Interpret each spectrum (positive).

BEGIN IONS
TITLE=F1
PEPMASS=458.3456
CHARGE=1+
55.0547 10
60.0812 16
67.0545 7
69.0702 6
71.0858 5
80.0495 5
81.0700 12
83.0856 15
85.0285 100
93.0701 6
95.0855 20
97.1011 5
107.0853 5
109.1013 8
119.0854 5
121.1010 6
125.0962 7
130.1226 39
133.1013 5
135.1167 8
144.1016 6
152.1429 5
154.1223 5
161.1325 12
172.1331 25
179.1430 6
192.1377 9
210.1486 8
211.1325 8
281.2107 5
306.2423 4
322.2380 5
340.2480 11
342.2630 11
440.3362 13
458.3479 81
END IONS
Level 3: CAR 18:1;O2 | C25H47NO6 | [M+H]+. Elutes at 4.6 min.

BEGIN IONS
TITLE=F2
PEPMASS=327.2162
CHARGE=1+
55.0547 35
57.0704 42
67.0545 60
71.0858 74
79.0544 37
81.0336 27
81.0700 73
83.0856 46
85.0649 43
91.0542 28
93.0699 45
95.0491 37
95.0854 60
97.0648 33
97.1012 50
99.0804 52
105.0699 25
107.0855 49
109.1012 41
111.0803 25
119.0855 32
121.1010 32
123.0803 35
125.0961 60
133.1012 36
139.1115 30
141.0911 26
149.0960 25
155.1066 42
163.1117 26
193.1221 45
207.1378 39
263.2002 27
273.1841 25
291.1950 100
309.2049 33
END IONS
Level 3: related to FA 18:3;O, with +O2 (+31.9898 Da). So [M+H]+ of C18H30O5. Treat the relationship as a lead only. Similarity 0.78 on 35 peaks. Elutes at 4.6 min.

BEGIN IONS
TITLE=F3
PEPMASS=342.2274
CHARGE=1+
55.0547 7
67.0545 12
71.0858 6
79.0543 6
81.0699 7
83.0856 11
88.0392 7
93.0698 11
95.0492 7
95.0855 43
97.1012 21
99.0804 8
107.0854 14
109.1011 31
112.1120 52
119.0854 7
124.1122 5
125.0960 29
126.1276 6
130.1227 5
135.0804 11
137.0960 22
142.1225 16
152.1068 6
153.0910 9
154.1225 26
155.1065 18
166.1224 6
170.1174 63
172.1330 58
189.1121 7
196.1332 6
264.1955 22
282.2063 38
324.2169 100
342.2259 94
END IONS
The ion is C18H32NO5+. Elutes at 4.7 min.

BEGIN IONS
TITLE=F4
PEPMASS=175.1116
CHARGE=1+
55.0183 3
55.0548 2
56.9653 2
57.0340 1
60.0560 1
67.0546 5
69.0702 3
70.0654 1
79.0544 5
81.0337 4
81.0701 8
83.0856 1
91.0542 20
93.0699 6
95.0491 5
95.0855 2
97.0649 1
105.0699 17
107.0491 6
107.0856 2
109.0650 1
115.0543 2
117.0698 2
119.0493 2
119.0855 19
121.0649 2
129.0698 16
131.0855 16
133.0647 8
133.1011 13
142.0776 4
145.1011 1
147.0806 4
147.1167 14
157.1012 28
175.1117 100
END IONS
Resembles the [M+H-2H2O]+ spectrum of Dihydrojasmonic Acid (CCCCCC1C(=O)CCC1CC(=O)O, m/z 177.1274); the precursor differs by -H2. Ion formula C12H15O+. The scaffold is a hypothesis. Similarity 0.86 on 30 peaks. Elutes at 4.7 min.

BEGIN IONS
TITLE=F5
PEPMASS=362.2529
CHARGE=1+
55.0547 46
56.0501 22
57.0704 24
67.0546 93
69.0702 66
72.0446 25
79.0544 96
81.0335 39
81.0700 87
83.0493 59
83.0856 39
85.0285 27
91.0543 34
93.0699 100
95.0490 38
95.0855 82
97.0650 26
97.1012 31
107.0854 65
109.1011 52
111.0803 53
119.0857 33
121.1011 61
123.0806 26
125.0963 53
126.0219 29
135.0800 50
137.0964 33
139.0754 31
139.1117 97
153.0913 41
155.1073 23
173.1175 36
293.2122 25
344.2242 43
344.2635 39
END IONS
The ion is C18H36NO6+. Elutes at 4.7 min.

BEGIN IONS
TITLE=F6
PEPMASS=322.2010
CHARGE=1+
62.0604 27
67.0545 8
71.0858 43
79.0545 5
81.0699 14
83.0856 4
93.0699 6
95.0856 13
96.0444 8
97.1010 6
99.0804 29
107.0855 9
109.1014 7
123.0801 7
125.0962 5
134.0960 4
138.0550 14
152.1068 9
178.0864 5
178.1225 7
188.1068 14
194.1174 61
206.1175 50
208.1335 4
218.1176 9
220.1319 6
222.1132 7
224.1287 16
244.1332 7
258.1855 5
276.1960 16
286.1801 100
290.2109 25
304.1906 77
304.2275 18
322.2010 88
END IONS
The ion is C18H28NO4+. Elutes at 4.7 min.
Ranked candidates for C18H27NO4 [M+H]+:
  7-[5-[(E)-3-oxooct-1-enyl]-1,3-oxazol-4-yl]heptanoic acid, CCCCCC(=O)C=Cc1ocnc1CCCCCCC(=O)O, p=0.45
  not listed, p=0.55

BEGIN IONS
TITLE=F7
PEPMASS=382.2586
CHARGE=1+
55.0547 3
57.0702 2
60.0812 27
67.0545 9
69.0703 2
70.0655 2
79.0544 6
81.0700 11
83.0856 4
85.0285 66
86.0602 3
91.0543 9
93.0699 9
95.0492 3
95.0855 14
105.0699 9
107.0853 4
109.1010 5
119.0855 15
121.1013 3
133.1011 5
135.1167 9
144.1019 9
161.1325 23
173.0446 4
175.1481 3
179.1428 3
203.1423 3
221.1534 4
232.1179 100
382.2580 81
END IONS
Fragments are those of a acylcarnitine. Mass fits CAR 14:3;O, C21H35NO5, as [M+H]+. The places of the oxygens and of any double bond are not determined. Elutes at 4.7 min.

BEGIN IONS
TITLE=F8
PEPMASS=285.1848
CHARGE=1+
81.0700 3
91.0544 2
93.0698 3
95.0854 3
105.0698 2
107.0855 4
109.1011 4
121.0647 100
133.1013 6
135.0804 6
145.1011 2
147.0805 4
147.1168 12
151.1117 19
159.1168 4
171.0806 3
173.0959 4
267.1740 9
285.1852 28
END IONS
C19H24O2, seen as [M+H]+. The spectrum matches Androsta-1,4-Dien-3,17-Dione, CC12C=CC(=O)C=C1CCC1C2CCC2(C)C(=O)CCC12 (MSI level 2). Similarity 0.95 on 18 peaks. Elutes at 4.8 min.

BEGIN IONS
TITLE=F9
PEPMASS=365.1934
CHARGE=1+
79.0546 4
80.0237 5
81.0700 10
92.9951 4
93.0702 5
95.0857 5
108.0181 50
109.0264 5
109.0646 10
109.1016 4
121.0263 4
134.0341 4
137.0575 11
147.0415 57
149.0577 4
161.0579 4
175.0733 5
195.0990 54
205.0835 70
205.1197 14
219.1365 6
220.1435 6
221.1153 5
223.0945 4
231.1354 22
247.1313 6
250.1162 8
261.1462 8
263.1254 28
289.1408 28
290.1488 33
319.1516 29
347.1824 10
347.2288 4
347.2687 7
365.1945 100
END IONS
Likely formula C18H30O6 ([M+Na]+, ion C18H30NaO6+). Elutes at 4.8 min.

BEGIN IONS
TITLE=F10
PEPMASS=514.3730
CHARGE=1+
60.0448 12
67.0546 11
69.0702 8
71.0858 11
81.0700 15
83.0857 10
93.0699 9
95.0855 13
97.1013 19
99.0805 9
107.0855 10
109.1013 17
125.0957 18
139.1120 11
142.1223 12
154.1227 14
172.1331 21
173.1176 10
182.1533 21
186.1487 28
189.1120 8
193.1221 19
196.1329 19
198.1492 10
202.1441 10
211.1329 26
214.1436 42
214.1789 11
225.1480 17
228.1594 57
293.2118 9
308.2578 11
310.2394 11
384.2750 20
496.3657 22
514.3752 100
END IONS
Tentative composition C28H52NO7+. Elutes at 4.8 min.

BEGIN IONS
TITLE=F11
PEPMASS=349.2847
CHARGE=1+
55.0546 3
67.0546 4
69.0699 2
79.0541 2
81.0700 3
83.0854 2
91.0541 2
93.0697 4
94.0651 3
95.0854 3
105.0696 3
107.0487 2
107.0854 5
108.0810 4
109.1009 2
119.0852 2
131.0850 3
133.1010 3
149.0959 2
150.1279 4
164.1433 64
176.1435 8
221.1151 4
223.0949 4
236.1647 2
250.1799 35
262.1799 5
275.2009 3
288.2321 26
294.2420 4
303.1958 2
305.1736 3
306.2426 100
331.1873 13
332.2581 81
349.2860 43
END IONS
The ion is C21H37N2O2+. Elutes at 4.8 min.

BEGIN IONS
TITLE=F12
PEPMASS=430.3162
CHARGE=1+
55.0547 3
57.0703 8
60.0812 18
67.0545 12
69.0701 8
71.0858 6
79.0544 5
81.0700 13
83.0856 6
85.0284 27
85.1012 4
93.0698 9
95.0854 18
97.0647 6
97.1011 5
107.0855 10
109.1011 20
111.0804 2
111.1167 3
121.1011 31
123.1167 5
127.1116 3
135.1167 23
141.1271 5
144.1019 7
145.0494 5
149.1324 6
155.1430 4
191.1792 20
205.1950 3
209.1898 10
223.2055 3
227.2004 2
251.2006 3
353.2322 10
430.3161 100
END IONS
CAR 16:1;O2, C23H43NO6, [M+H]+; acylcarnitine by its class-specific fragments. Elutes at 4.9 min.

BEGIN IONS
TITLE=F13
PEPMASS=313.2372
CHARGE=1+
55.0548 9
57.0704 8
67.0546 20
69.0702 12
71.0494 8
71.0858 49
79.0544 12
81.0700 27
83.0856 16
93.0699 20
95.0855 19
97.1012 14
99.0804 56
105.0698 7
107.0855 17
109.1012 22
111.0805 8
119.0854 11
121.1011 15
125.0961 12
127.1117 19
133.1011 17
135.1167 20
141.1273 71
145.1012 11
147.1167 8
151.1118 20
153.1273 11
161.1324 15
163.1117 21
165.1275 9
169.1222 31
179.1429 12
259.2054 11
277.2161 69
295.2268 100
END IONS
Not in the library, but it fragments like FA 18:2;O offset by +15.9949 = +O. So [M+H]+ of C18H32O4. Most simply an extra oxygen (hydroxylated or oxidized form), position undetermined. The scaffold is a hypothesis. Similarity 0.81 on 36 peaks. Elutes at 4.9 min.

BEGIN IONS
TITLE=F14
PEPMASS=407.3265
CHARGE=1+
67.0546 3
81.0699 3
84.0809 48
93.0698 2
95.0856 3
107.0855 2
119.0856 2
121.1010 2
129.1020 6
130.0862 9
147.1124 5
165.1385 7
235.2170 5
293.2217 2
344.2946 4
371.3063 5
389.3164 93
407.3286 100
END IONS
The ion is C24H43N2O3+. Elutes at 4.9 min.

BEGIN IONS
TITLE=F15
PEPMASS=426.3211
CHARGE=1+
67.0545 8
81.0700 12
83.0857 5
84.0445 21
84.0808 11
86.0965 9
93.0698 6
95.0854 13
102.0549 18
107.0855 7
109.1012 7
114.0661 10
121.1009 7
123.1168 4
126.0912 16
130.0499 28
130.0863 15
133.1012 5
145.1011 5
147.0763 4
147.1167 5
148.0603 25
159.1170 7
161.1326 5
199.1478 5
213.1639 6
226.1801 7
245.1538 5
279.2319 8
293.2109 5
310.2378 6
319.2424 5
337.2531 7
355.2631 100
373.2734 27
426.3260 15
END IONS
The ion is C24H44NO5+. Likely class: Steroids and steroid derivatives. Elutes at 5.0 min.

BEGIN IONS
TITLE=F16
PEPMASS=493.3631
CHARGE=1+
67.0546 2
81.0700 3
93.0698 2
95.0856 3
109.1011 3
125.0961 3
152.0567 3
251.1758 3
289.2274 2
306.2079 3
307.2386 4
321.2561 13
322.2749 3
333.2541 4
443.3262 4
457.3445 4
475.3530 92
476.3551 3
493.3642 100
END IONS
Tentative composition C28H49N2O5+. Elutes at 5.0 min.

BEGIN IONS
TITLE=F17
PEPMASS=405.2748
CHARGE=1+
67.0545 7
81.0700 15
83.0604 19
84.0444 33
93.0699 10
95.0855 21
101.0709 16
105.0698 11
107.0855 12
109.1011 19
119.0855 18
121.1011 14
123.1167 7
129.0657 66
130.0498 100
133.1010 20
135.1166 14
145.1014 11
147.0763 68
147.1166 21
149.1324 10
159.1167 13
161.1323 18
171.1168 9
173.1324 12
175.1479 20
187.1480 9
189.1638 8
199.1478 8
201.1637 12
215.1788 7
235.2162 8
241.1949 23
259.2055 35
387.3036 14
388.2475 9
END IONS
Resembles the [M+H]+ spectrum of FA 20:4 amide of glutamine (m/z 433.3061); the precursor differs by -C2H4. Likely C23H36N2O4, observed as [M+H]+. Suggests C2H4 fewer (chain two carbons shorter). The formula is firmer than the structure. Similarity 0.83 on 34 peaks. Elutes at 5.0 min.

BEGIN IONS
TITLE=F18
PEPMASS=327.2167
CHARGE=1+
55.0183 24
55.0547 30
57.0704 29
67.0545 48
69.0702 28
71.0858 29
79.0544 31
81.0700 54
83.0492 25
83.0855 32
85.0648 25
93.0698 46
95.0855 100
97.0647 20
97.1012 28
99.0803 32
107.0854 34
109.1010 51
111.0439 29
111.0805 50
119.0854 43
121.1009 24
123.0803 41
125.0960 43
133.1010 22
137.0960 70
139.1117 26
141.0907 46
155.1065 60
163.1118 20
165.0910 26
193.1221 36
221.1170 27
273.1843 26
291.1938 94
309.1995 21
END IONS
The ion is C18H31O5+. Elutes at 5.0 min.

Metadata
Source given for the study: environmental samples
Acquired on: Q Exactive
Preparation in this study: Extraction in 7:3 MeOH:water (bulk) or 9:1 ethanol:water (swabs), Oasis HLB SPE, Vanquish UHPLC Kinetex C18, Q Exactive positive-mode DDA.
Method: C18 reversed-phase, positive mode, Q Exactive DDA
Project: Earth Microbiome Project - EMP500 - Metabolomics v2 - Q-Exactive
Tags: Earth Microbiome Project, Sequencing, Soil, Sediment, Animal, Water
